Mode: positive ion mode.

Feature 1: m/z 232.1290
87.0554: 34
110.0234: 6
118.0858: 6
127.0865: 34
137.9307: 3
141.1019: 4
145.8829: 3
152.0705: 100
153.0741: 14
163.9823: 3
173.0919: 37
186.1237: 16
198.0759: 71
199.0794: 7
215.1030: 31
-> Ion C9H18N3O4+, likely [M+H]+ of C9H17N3O4; structure open. Class: Carboxylic acids and derivatives. RT 5.2 min.
Chance of each structure for C9H17N3O4 [M+H]+: Asn-Val, CC(C)C(NC(=O)C(N)CC(N)=O)C(=O)O, p=32%; other, p=68%
Assigned peaks: 215.1030 C9H15N2O4+ (NH3 lost); 186.1237 C8H16N3O2+ (CH2O2 lost); 173.0919 C7H13N2O3+ (C2H5NO lost); 152.0705 C8H10NO2+ (CH8N2O2 lost); 141.1019 C7H13N2O+ (C2H5NO3 lost); 127.0865 C6H11N2O+; 118.0858 C5H12NO2+; 110.0234 C5H4NO2+; 87.0554 C3H7N2O+

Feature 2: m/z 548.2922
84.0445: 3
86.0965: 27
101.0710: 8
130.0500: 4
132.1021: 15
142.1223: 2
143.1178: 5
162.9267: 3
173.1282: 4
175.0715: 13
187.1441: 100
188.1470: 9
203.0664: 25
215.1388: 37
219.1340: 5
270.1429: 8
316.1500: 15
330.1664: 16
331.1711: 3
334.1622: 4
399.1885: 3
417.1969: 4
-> Ion C23H42N5O10+, likely [M+H]+ of C23H41N5O10; structure open. Class: Carboxylic acids and derivatives. RT 5.1 min.
Assigned peaks: 417.1969 C17H29N4O8+; 330.1664 C14H24N3O6+; 316.1500 C13H22N3O6+; 219.1340 C9H19N2O4+; 215.1388 C10H19N2O3+; 203.0664 C7H11N2O5+; 187.1441 C9H19N2O2+; 175.0715 C6H11N2O4+; 143.1178 C7H15N2O+; 132.1021 C6H14NO2+; 101.0710 C4H9N2O+; 86.0965 C5H12N+

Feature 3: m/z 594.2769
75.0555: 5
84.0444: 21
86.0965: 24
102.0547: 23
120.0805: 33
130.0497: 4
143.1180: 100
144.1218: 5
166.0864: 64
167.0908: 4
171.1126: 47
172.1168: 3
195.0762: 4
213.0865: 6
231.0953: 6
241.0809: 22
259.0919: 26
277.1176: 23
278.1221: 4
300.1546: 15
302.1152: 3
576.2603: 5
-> Ion C27H40N5O10+, likely [M+H]+ of C27H39N5O10; structure open. RT 5.1 min.
Assigned peaks: 300.1546 C13H22N3O5+; 277.1176 C14H17N2O4+; 259.0919 C10H15N2O6+; 241.0809 C10H13N2O5+; 213.0865 C9H13N2O4+; 195.0762 C9H11N2O3+; 171.1126 C8H15N2O2+; 166.0864 C9H12NO2+; 143.1180 C7H15N2O+; 130.0497 C5H8NO3+; 120.0805 C8H10N+; 102.0547 C4H8NO2+; 86.0965 C5H12N+; 84.0444 C4H6NO+; 75.0555 C2H7N2O+

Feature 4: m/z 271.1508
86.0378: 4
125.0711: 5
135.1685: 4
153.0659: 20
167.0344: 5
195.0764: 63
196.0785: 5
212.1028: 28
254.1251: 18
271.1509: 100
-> Ion C10H19N6O3+, likely [M+H]+ of C10H18N6O3; structure open. Class: Carboxylic acids and derivatives. RT 5.3 min.
Chance of each structure for C10H18N6O3 [M+H]+: N=C(N)NCCCC1NC(=O)C(CC(N)=O)NC1=O (in silico), p=13%; other, p=87%
Assigned peaks: 271.1509 precursor; 254.1251 C10H16N5O3+ (NH3 lost); 212.1028 C9H14N3O3+ (CH5N3 lost); 153.0659 C7H9N2O2+; 125.0711 C6H9N2O+

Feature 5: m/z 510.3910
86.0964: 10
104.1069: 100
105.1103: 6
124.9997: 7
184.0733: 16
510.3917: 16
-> [M+H]+ of LPC O-18:0, C26H56NO6P; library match, given at the level the spectrum supports. RT 5.1 min.
Assigned peaks: 510.3917 precursor; 184.0733 C5H15NO4P+; 124.9997 C2H6O4P+; 104.1069 C5H14NO+; 86.0964 C5H12N+

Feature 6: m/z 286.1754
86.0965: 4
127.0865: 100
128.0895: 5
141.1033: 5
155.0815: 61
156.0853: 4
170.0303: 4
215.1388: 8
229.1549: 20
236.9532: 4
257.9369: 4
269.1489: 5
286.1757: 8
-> Ion C13H24N3O4+, likely [M+H]+ of C13H23N3O4; structure open. Class: Polypeptides. RT 5.2 min.
Chance of each structure for C13H23N3O4 [M+H]+: Gly-Pro-Leu, CC(C)CC(NC(=O)C1CCCN1C(=O)CN)C(=O)O, p=23%; Gly-Pro-Ile, CCC(C)C(NC(=O)C1CCCN1C(=O)CN)C(=O)O, p=19%; other, p=58%
Assigned peaks: 286.1757 precursor; 269.1489 C13H21N2O4+ (NH3 lost); 229.1549 C11H21N2O3+ (C2H3NO lost); 215.1388 C10H19N2O3+ (C3H5NO lost); 155.0815 C7H11N2O2+; 127.0865 C6H11N2O+; 86.0965 C5H12N+

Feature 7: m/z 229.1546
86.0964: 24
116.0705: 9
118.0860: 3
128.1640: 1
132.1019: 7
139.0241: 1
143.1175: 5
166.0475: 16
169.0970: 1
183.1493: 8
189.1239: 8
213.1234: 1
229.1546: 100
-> Ion formula C11H21N2O3+; adduct and structure open. Class: Carboxylic acids and derivatives. RT 5.1 min.
Assigned peaks: 229.1546 precursor; 189.1239 C8H17N2O3+ (C3H4 lost); 183.1493 C10H19N2O+ (CH2O2 lost); 169.0970 C8H13N2O2+ (C3H8O lost); 143.1175 C7H15N2O+ (C4H6O2 lost); 132.1019 C6H14NO2+ (C5H7NO lost); 118.0860 C5H12NO2+; 116.0705 C5H10NO2+; 86.0964 C5H12N+

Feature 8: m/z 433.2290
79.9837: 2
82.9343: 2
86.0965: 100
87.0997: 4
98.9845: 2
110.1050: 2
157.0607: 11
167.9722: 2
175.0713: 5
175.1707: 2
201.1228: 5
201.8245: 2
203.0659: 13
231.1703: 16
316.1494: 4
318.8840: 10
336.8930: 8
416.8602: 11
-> Ion C18H33N4O8+, likely [M+H]+ of C18H32N4O8; structure open. RT 5.2 min.
Assigned peaks: 316.1494 C13H22N3O6+; 231.1703 C11H23N2O3+; 203.0659 C7H11N2O5+; 201.1228 C9H17N2O3+; 175.0713 C6H11N2O4+; 157.0607 C6H9N2O3+; 86.0965 C5H12N+

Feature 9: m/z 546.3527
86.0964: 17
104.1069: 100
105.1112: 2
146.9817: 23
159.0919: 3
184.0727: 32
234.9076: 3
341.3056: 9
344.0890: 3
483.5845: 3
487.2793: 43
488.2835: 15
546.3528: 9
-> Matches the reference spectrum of LPC 18:0: C26H54NO7P, ion [M+Na]+. RT 5.1 min.
Assigned peaks: 546.3528 precursor; 487.2793 C23H45NaO7P+ (C3H9N lost); 341.3056 C21H41O3+; 146.9817 C2H5NaO4P+; 104.1069 C5H14NO+; 86.0964 C5H12N+

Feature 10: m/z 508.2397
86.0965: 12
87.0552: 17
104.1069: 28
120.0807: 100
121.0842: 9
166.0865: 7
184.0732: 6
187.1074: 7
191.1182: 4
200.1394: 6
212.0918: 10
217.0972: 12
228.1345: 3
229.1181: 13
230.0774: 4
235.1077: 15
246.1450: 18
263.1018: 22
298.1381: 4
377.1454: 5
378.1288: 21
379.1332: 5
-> Ion C23H34N5O8+, likely [M+H]+ of C23H33N5O8; structure open. Class: Polypeptides. RT 5.2 min.
Chance of each structure for C23H33N5O8 [M+H]+: CC(C)CC(NC(=O)C(CC(N)=O)NC(=O)C(CC(=O)O)NC(=O)C(N)Cc1ccccc1)C(=O)O (in silico), p=6%; CCC(C)C(NC(=O)C(CC(N)=O)NC(=O)C(CC(=O)O)NC(=O)C(N)Cc1ccccc1)C(=O)O (in silico), p=6%; other, p=88%
Assigned peaks: 378.1288 C17H20N3O7+; 377.1454 C17H21N4O6+; 263.1018 C13H15N2O4+; 246.1450 C10H20N3O4+; 235.1077 C12H15N2O3+; 230.0774 C8H12N3O5+; 229.1181 C10H17N2O4+; 217.0972 C12H13N2O2+; 212.0918 C10H14NO4+; 200.1394 C9H18N3O2+; 191.1182 C11H15N2O+; 187.1074 C8H15N2O3+; 166.0865 C9H12NO2+; 120.0807 C8H10N+; 104.1069 C5H14NO+; 87.0552 C3H7N2O+; 86.0965 C5H12N+

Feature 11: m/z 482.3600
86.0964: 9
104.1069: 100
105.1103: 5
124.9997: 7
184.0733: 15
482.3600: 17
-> [M+H]+ of LPC O-16:0, C24H52NO6P; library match, given at the level the spectrum supports. RT 5.2 min.
Assigned peaks: 482.3600 precursor; 184.0733 C5H15NO4P+; 124.9997 C2H6O4P+; 104.1069 C5H14NO+; 86.0964 C5H12N+

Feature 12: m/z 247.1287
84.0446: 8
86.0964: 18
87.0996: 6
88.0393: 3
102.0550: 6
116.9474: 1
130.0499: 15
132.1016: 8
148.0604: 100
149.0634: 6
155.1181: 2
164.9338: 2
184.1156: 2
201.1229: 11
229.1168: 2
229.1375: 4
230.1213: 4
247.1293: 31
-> Ion C10H19N2O5+, likely [M+H]+ of C10H18N2O5; structure open. Class: Carboxylic acids and derivatives. RT 5.3 min.
Assigned peaks: 247.1293 precursor; 201.1229 C9H17N2O3+ (CH2O2 lost); 148.0604 C5H10NO4+ (C5H9NO lost); 132.1016 C6H14NO2+; 130.0499 C5H8NO3+; 102.0550 C4H8NO2+; 86.0964 C5H12N+; 84.0446 C4H6NO+

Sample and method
Source: Homo sapiens
Instrument: Q Exactive
Study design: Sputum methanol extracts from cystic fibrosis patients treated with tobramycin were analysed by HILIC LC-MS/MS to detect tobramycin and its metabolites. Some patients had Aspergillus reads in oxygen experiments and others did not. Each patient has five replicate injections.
Extract: methanol, then water/methanol 4:1
Material: sputum
Treatment: tobramycin
Clinical group: cystic fibrosis
Method: HILIC positive DDA Q Exactive
Dataset: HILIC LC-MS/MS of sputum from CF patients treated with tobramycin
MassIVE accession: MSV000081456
